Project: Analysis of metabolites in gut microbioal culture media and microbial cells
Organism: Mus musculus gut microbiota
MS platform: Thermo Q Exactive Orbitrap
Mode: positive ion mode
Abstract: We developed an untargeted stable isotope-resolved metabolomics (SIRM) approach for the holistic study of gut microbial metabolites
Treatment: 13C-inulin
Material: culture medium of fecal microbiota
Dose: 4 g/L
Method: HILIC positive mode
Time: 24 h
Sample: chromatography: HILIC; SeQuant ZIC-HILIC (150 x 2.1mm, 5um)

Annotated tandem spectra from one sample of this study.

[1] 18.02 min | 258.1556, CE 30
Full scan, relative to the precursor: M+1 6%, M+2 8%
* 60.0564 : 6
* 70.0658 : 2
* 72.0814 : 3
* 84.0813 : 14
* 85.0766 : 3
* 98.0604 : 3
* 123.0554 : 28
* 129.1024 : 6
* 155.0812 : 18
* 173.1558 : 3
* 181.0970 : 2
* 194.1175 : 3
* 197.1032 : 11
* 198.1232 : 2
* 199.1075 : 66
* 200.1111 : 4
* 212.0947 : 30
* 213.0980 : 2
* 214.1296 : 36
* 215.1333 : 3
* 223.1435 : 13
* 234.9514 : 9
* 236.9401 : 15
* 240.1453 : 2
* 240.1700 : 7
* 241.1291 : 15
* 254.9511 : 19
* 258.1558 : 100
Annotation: C10H20N5O3+; most likely C10H19N5O3 as [M+H]+. No structure assigned.
Chance of each structure for C10H19N5O3 [M+H]+: CC(O)C1NC(=O)C(CCCNC(=N)N)NC1=O (in silico) (14%); none of these (86%)
Annotated peaks: 72.0814 C4H10N+; 84.0813 C5H10N+; 85.0766 C4H9N2+; 98.0604 C5H8NO+; 123.0554 C6H7N2O+; 129.1024 C6H13N2O+; 155.0812 C7H11N2O2+; 197.1032 C8H13N4O2+ loss of C2H7NO; 199.1075 C9H15N2O3+ loss of CH5N3; 214.1296 C8H16N5O2+ loss of C2H4O; 223.1435 C10H17N5O+•; 241.1291 C10H17N4O3+ loss of NH3; 258.1558 C10H20N5O3+ precursor

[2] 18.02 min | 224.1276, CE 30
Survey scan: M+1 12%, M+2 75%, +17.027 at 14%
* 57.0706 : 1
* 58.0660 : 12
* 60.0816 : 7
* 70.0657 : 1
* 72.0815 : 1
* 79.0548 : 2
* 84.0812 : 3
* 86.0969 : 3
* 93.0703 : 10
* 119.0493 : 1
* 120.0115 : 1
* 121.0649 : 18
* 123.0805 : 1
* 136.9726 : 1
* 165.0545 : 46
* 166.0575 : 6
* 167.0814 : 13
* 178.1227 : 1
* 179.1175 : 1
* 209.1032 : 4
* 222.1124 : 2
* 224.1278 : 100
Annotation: Ion formula C12H18NO3+; adduct and structure open.
Annotated peaks: 58.0660 C3H8N+; 60.0816 C3H10N+; 84.0812 C5H10N+; 86.0969 C5H12N+; 93.0703 C7H9+; 121.0649 C8H9O+; 165.0545 C9H9O3+ loss of C3H9N; 224.1278 C12H18NO3+ precursor

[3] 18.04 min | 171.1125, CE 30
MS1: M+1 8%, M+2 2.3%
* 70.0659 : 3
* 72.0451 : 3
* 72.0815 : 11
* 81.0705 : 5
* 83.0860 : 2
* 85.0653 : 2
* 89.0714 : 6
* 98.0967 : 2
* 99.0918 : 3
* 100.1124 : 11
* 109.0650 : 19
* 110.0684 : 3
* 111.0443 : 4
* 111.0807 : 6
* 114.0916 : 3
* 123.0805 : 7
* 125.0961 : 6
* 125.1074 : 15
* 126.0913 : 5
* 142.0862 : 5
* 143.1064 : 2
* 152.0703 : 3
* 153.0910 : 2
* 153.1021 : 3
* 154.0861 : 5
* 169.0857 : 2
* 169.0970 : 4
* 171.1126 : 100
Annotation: Ion formula C8H15N2O2+; adduct and structure open.
Annotated peaks: 70.0659 C4H8N+; 72.0451 C3H6NO+ loss of C5H9NO; 72.0815 C4H10N+ loss of C4H5NO2; 81.0705 C6H9+ loss of C2H6N2O2; 83.0860 C6H11+ loss of C2H4N2O2; 85.0653 C5H9O+ loss of C3H6N2O; 89.0714 C3H9N2O+ loss of C5H6O; 98.0967 C6H12N+ loss of C2H3NO2; 99.0918 C5H11N2+ loss of C3H4O2; 100.1124 C6H14N+ loss of C2HNO2; 109.0650 C7H9O+ loss of CH6N2O; 111.0443 C6H7O2+ loss of C2H8N2; 111.0807 C7H11O+ loss of CH4N2O; 114.0916 C6H12NO+ loss of C2H3NO; 125.1074 C7H13N2+ loss of CH2O2; 126.0913 C7H12NO+ loss of CH3NO; 142.0862 C7H12NO2+ loss of CH3N; 153.1021 C8H13N2O+ loss of H2O; 154.0861 C8H12NO2+ loss of NH3; 171.1126 C8H15N2O2+ precursor

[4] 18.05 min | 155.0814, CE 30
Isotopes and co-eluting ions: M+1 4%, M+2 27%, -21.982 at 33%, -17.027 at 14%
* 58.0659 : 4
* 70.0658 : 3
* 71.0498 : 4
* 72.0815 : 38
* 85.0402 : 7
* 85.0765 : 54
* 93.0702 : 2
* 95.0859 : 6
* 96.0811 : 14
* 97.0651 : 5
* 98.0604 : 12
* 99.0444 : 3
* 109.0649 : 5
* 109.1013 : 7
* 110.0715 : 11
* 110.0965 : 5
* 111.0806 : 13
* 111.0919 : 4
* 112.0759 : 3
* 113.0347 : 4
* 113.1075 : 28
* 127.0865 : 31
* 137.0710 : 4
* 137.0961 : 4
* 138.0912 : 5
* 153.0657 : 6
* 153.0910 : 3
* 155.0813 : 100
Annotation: Ion formula C7H11N2O2+; adduct and structure open.
Annotated peaks: 58.0659 C3H8N+ loss of C4H3NO2; 70.0658 C4H8N+ loss of C3H3NO2; 71.0498 C4H7O+ loss of C3H4N2O; 72.0815 C4H10N+ loss of C3HNO2; 85.0402 C3H5N2O+ loss of C4H6O; 85.0765 C4H9N2+ loss of C3H2O2; 96.0811 C6H10N+ loss of CHNO2; 97.0651 C6H9O+ loss of CH2N2O; 98.0604 C5H8NO+ loss of C2H3NO; 99.0444 C5H7O2+ loss of C2H4N2; 111.0919 C6H11N2+ loss of CO2; 112.0759 C6H10NO+ loss of HNCO; 113.0347 C4H5N2O2+ loss of C3H6; 127.0865 C6H11N2O+ loss of CO; 137.0710 C7H9N2O+ loss of H2O; 155.0813 C7H11N2O2+ precursor

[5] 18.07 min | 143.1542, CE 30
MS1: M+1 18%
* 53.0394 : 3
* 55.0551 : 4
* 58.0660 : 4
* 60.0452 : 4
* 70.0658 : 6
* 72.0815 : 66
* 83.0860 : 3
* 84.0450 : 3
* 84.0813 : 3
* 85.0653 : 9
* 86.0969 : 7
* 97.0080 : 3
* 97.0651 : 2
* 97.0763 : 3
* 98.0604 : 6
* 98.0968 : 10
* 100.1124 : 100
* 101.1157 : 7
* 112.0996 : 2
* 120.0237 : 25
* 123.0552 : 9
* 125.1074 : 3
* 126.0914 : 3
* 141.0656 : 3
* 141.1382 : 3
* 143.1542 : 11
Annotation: Ion formula C8H19N2+; adduct and structure open.
Annotated peaks: 70.0658 C4H8N+ loss of C4H11N; 72.0815 C4H10N+ loss of C4H9N; 86.0969 C5H12N+ loss of C3H7N; 98.0968 C6H12N+ loss of C2H7N; 100.1124 C6H14N+ loss of C2H5N; 143.1542 C8H19N2+ precursor
